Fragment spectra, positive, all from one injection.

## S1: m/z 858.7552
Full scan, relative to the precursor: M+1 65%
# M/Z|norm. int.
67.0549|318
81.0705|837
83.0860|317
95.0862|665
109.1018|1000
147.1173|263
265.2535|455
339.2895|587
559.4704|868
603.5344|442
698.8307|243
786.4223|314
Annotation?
[M+NH4]+ of TG 51:4, C54H96O6 (rule-based lipid annotation). Observed at 2740 s. Collision energy 30.
Annotated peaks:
m/z 67.0549 C5H7+
m/z 81.0705 C6H9+
m/z 83.0860 C6H11+
m/z 95.0862 C7H11+
m/z 109.1018 C8H13+
m/z 147.1173 C11H15+
m/z 265.2535 C18H33O+
m/z 339.2895 C21H39O3+

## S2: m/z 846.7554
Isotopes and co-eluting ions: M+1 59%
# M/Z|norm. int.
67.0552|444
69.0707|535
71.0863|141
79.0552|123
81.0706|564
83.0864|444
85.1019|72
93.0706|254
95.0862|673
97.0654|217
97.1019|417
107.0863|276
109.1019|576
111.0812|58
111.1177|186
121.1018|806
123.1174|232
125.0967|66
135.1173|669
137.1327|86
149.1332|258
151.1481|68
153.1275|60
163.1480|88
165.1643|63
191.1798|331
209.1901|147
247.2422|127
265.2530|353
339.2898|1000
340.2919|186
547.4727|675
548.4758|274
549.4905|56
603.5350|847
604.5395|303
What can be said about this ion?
Lipid: TG 50:3 (C53H96O6, [M+NH4]+). Observed at 2784 s. Collision energy 30.
Annotated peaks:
m/z 67.0552 C5H7+
m/z 69.0707 C5H9+
m/z 71.0863 C5H11+
m/z 79.0552 C6H7+
m/z 81.0706 C6H9+
m/z 83.0864 C6H11+
m/z 85.1019 C6H13+
m/z 93.0706 C7H9+
m/z 95.0862 C7H11+
m/z 97.0654 C6H9O+
m/z 97.1019 C7H13+
m/z 107.0863 C8H11+
m/z 109.1019 C8H13+
m/z 111.0812 C7H11O+
m/z 111.1177 C8H15+
m/z 121.1018 C9H13+
m/z 123.1174 C9H15+
m/z 125.0967 C8H13O+
m/z 135.1173 C10H15+
m/z 137.1327 C10H17+
m/z 149.1332 C11H17+
m/z 151.1481 C11H19+
m/z 153.1275 C10H17O+
m/z 163.1480 C12H19+
m/z 165.1643 C12H21+
m/z 191.1798 C14H23+
m/z 209.1901 C14H25O+
m/z 247.2422 C18H31+
m/z 265.2530 C18H33O+
m/z 339.2898 C21H39O3+
m/z 547.4727 C35H63O4+
m/z 549.4905 C35H65O4+
m/z 603.5350 C39H71O4+

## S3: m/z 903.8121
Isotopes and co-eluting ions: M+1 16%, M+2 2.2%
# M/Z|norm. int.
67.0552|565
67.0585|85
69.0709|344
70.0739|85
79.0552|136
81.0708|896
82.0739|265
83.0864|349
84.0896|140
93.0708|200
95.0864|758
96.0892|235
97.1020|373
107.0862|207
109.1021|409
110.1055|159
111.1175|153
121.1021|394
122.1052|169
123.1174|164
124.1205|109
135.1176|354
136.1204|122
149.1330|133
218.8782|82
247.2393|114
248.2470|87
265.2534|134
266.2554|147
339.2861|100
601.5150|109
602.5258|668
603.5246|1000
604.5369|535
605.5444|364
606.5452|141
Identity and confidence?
The ion is C56H107N2O6+. Another ion of the same compound would help confirm this. Observed at 2832 s. Collision energy 30.
Annotated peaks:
m/z 67.0552 C5H7+
m/z 69.0709 C5H9+
m/z 79.0552 C6H7+
m/z 81.0708 C6H9+
m/z 83.0864 C6H11+
m/z 93.0708 C7H9+
m/z 95.0864 C7H11+
m/z 97.1020 C7H13+
m/z 107.0862 C8H11+
m/z 109.1021 C8H13+
m/z 111.1175 C8H15+
m/z 121.1021 C9H13+
m/z 123.1174 C9H15+
m/z 135.1176 C10H15+
m/z 149.1330 C11H17+
m/z 247.2393 C13H31N2O2+
m/z 265.2534 C18H33O+
m/z 601.5150 C34H69N2O6+
m/z 603.5246 C38H69NO4+•

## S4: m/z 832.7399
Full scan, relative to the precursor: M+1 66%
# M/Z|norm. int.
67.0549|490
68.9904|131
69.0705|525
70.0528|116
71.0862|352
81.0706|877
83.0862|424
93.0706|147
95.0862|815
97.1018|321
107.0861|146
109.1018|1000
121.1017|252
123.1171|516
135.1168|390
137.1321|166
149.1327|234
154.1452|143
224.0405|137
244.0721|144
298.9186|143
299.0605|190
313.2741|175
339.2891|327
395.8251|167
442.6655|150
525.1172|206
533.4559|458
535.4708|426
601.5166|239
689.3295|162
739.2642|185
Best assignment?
Likely formula C52H94O6 ([M+NH4]+, ion C52H98NO6+). Observed at 2741 s. Collision energy 30.
Annotated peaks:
m/z 67.0549 C5H7+
m/z 69.0705 C5H9+
m/z 71.0862 C5H11+
m/z 81.0706 C6H9+
m/z 83.0862 C6H11+
m/z 93.0706 C7H9+
m/z 95.0862 C7H11+
m/z 97.1018 C7H13+
m/z 107.0861 C8H11+
m/z 109.1018 C8H13+
m/z 121.1017 C9H13+
m/z 123.1171 C9H15+
m/z 135.1168 C10H15+
m/z 137.1321 C10H17+
m/z 149.1327 C11H17+
m/z 313.2741 C19H37O3+

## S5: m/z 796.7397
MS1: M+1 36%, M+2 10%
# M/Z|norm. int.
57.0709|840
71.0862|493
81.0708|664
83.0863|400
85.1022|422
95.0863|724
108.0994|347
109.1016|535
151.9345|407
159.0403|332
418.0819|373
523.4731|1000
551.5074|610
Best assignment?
Level 3: TG 46:0 | C49H94O6 | [M+NH4]+. Only the total of carbons and double bonds is known. Observed at 2800 s. Collision energy 30.
Annotated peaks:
m/z 57.0709 C4H9+
m/z 71.0862 C5H11+
m/z 81.0708 C6H9+
m/z 83.0863 C6H11+
m/z 85.1022 C6H13+
m/z 95.0863 C7H11+
m/z 109.1016 C8H13+
m/z 523.4731 C33H63O4+

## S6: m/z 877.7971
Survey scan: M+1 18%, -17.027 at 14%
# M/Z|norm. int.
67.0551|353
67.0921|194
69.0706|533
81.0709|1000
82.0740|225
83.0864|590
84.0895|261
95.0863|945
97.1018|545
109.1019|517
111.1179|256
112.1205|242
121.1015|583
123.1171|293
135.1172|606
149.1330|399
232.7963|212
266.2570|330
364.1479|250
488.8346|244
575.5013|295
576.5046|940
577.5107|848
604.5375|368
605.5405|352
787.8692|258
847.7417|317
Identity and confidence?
The ion is C54H105N2O6+. Another ion of the same compound would help confirm this. Observed at 2819 s. Collision energy 30.
Annotated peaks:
m/z 67.0551 C5H7+
m/z 69.0706 C5H9+
m/z 81.0709 C6H9+
m/z 83.0864 C6H11+
m/z 95.0863 C7H11+
m/z 97.1018 C7H13+
m/z 109.1019 C8H13+
m/z 111.1179 C8H15+
m/z 121.1015 C9H13+
m/z 123.1171 C9H15+
m/z 135.1172 C10H15+
m/z 149.1330 C11H17+
m/z 575.5013 C32H67N2O6+
m/z 605.5405 C38H71NO4+•

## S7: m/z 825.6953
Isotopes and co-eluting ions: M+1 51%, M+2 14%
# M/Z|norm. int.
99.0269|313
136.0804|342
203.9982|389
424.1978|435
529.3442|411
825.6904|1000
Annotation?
No annotation. Observed at 2751 s. Collision energy 30.

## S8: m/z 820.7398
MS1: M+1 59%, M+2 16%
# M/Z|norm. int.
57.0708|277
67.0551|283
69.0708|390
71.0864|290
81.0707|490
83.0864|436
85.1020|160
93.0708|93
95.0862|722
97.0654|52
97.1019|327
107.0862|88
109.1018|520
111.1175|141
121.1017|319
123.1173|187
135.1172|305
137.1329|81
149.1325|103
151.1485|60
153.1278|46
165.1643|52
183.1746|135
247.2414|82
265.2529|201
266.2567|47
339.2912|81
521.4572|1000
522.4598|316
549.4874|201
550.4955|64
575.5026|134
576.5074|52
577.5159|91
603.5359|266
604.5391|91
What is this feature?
Lipid: TG 48:2 (C51H94O6, [M+NH4]+). Sum composition; the individual chains are not resolved. Observed at 2763 s. Collision energy 30.
Annotated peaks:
m/z 57.0708 C4H9+
m/z 67.0551 C5H7+
m/z 69.0708 C5H9+
m/z 71.0864 C5H11+
m/z 81.0707 C6H9+
m/z 83.0864 C6H11+
m/z 85.1020 C6H13+
m/z 93.0708 C7H9+
m/z 95.0862 C7H11+
m/z 97.0654 C6H9O+
m/z 97.1019 C7H13+
m/z 107.0862 C8H11+
m/z 109.1018 C8H13+
m/z 111.1175 C8H15+
m/z 121.1017 C9H13+
m/z 123.1173 C9H15+
m/z 135.1172 C10H15+
m/z 137.1329 C10H17+
m/z 149.1325 C11H17+
m/z 151.1485 C11H19+
m/z 153.1278 C10H17O+
m/z 165.1643 C12H21+
m/z 183.1746 C12H23O+
m/z 265.2529 C18H33O+
m/z 339.2912 C21H39O3+
m/z 521.4572 C33H61O4+
m/z 603.5359 C39H71O4+

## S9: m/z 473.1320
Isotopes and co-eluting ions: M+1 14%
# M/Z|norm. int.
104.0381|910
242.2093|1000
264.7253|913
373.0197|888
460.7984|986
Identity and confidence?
Not annotated. Observed at 2788 s. Collision energy 30.

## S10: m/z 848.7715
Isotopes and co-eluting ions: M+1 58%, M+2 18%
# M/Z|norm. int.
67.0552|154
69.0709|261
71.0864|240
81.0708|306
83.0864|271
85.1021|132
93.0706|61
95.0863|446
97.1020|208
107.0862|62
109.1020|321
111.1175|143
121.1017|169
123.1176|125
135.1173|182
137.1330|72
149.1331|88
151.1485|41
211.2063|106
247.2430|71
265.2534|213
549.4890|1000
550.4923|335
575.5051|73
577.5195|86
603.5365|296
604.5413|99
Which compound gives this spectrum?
[M+NH4]+ of TG 50:2, C53H98O6 (rule-based lipid annotation). Only the total of carbons and double bonds is known. Observed at 2819 s. Collision energy 30.
Annotated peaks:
m/z 67.0552 C5H7+
m/z 69.0709 C5H9+
m/z 71.0864 C5H11+
m/z 81.0708 C6H9+
m/z 83.0864 C6H11+
m/z 85.1021 C6H13+
m/z 93.0706 C7H9+
m/z 95.0863 C7H11+
m/z 97.1020 C7H13+
m/z 107.0862 C8H11+
m/z 109.1020 C8H13+
m/z 111.1175 C8H15+
m/z 121.1017 C9H13+
m/z 123.1176 C9H15+
m/z 135.1173 C10H15+
m/z 137.1330 C10H17+
m/z 149.1331 C11H17+
m/z 151.1485 C11H19+
m/z 211.2063 C14H27O+
m/z 247.2430 C18H31+
m/z 265.2534 C18H33O+
m/z 549.4890 C35H65O4+
m/z 575.5051 C37H67O4+
m/z 577.5195 C37H69O4+
m/z 603.5365 C39H71O4+

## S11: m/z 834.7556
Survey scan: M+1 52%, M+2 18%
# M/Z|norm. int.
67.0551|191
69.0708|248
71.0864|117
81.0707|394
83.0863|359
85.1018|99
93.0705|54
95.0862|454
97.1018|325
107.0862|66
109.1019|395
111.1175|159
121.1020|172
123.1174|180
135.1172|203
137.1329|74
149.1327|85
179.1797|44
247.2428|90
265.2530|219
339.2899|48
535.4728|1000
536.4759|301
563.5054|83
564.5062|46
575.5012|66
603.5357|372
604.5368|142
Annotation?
triacylglycerol; TG 49:2; C52H96O6; [M+NH4]+. Observed at 2776 s. Collision energy 30.
Annotated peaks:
m/z 67.0551 C5H7+
m/z 69.0708 C5H9+
m/z 71.0864 C5H11+
m/z 81.0707 C6H9+
m/z 83.0863 C6H11+
m/z 85.1018 C6H13+
m/z 93.0705 C7H9+
m/z 95.0862 C7H11+
m/z 97.1018 C7H13+
m/z 107.0862 C8H11+
m/z 109.1019 C8H13+
m/z 111.1175 C8H15+
m/z 121.1020 C9H13+
m/z 123.1174 C9H15+
m/z 135.1172 C10H15+
m/z 137.1329 C10H17+
m/z 149.1327 C11H17+
m/z 179.1797 C13H23+
m/z 247.2428 C18H31+
m/z 265.2530 C18H33O+
m/z 339.2899 C21H39O3+
m/z 535.4728 C34H63O4+
m/z 563.5054 C36H67O4+
m/z 603.5357 C39H71O4+

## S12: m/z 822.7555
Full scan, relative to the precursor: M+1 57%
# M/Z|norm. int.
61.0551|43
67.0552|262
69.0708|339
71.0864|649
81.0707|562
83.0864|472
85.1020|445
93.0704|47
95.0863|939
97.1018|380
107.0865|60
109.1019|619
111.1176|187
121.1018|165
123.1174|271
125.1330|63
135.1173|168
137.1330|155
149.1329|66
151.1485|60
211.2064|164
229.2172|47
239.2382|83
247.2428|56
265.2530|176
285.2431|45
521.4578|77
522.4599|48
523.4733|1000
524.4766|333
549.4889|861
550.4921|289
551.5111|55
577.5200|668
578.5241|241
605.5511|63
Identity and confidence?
[M+NH4]+ of TG 48:1, C51H96O6 (rule-based lipid annotation). Observed at 2815 s. Collision energy 30.
Annotated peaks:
m/z 67.0552 C5H7+
m/z 69.0708 C5H9+
m/z 71.0864 C5H11+
m/z 81.0707 C6H9+
m/z 83.0864 C6H11+
m/z 85.1020 C6H13+
m/z 93.0704 C7H9+
m/z 95.0863 C7H11+
m/z 97.1018 C7H13+
m/z 107.0865 C8H11+
m/z 109.1019 C8H13+
m/z 111.1176 C8H15+
m/z 121.1018 C9H13+
m/z 123.1174 C9H15+
m/z 125.1330 C9H17+
m/z 135.1173 C10H15+
m/z 137.1330 C10H17+
m/z 149.1329 C11H17+
m/z 151.1485 C11H19+
m/z 211.2064 C14H27O+
m/z 229.2172 C14H29O2+
m/z 239.2382 C16H31O+
m/z 247.2428 C18H31+
m/z 265.2530 C18H33O+
m/z 285.2431 C17H33O3+
m/z 521.4578 C33H61O4+
m/z 523.4733 C33H63O4+
m/z 549.4889 C35H65O4+
m/z 577.5200 C37H69O4+
m/z 605.5511 C39H73O4+

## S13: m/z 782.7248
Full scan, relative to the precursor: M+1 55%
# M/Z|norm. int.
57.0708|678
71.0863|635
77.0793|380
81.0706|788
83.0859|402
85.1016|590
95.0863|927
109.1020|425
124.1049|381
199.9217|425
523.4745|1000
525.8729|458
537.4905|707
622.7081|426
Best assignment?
[M+NH4]+ of TG 45:0, C48H92O6 (rule-based lipid annotation). Observed at 2771 s. Collision energy 30.
Annotated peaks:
m/z 57.0708 C4H9+
m/z 71.0863 C5H11+
m/z 81.0706 C6H9+
m/z 83.0859 C6H11+
m/z 85.1016 C6H13+
m/z 95.0863 C7H11+
m/z 109.1020 C8H13+
m/z 523.4745 C33H63O4+
m/z 537.4905 C34H65O4+

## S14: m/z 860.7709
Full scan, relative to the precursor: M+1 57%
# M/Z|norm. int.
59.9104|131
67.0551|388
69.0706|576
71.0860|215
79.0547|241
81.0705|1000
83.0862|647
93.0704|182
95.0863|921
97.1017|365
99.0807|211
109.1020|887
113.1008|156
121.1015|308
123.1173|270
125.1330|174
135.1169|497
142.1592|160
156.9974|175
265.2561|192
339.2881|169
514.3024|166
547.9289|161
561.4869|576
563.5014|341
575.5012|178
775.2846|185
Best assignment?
Likely formula C54H98O6 ([M+NH4]+, ion C54H102NO6+). Observed at 2800 s. Collision energy 30.
Annotated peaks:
m/z 67.0551 C5H7+
m/z 69.0706 C5H9+
m/z 71.0860 C5H11+
m/z 79.0547 C6H7+
m/z 81.0705 C6H9+
m/z 83.0862 C6H11+
m/z 93.0704 C7H9+
m/z 95.0863 C7H11+
m/z 97.1017 C7H13+
m/z 99.0807 C6H11O+
m/z 109.1020 C8H13+
m/z 121.1015 C9H13+
m/z 123.1173 C9H15+
m/z 125.1330 C9H17+
m/z 135.1169 C10H15+

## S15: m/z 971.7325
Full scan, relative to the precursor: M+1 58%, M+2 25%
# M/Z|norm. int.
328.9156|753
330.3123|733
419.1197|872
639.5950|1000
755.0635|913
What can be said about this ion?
No confident match or formula. Observed at 2746 s. Collision energy 30.

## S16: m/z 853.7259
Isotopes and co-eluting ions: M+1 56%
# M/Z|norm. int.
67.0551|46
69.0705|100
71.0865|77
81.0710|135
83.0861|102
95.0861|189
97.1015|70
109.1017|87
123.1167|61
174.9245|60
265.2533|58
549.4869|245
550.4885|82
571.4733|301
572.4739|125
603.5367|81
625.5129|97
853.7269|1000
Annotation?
Tentative composition C53H98NaO6+. Observed at 2821 s. Collision energy 30.
Annotated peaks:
m/z 67.0551 C5H7+
m/z 69.0705 C5H9+
m/z 71.0865 C5H11+
m/z 81.0710 C6H9+
m/z 83.0861 C6H11+
m/z 95.0861 C7H11+
m/z 97.1015 C7H13+
m/z 109.1017 C8H13+
m/z 123.1167 C9H15+
m/z 265.2533 C18H33O+
m/z 549.4869 C33H66NaO4+
m/z 571.4733 C37H63O4+
m/z 603.5367 C39H71O4+
m/z 853.7269 C53H98NaO6+ precursor

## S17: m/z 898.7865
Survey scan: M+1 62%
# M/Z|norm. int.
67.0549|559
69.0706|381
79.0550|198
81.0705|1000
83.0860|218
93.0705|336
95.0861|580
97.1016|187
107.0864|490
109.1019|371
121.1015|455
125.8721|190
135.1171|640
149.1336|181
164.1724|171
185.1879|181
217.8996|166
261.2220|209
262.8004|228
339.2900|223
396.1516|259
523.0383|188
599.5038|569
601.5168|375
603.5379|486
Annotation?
[M+NH4]+ of TG 54:5, C57H100O6 (rule-based lipid annotation). Observed at 2798 s. Collision energy 30.
Annotated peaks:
m/z 67.0549 C5H7+
m/z 69.0706 C5H9+
m/z 79.0550 C6H7+
m/z 81.0705 C6H9+
m/z 83.0860 C6H11+
m/z 93.0705 C7H9+
m/z 95.0861 C7H11+
m/z 97.1016 C7H13+
m/z 107.0864 C8H11+
m/z 109.1019 C8H13+
m/z 121.1015 C9H13+
m/z 135.1171 C10H15+
m/z 149.1336 C11H17+
m/z 261.2220 C18H29O+
m/z 339.2900 C21H39O3+
m/z 599.5038 C39H67O4+
m/z 603.5379 C39H71O4+

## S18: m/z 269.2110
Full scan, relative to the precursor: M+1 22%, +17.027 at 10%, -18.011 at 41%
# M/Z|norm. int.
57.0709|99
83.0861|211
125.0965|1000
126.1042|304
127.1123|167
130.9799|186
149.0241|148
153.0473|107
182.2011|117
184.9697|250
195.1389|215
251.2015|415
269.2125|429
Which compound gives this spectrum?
The ion is C16H29O3+. Another ion of the same compound would help confirm this. Observed at 2771 s. Collision energy 30.
Annotated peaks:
m/z 57.0709 C4H9+
m/z 83.0861 C6H11+ (loss of C10H18O3)
m/z 125.0965 C8H13O+ (loss of C8H16O2)
m/z 127.1123 C8H15O+ (loss of C8H14O2)
m/z 195.1389 C12H19O2+ (loss of C4H10O)
m/z 251.2015 C16H27O2+ (loss of H2O)
m/z 269.2125 C16H29O3+ precursor

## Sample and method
Study organism: Reticulitermes speratus
Instrument: Q Exactive
Run details: organism: Reticulitermes speratus; tissue: Secondary queen midgut content; isolate: SQMC_MT548
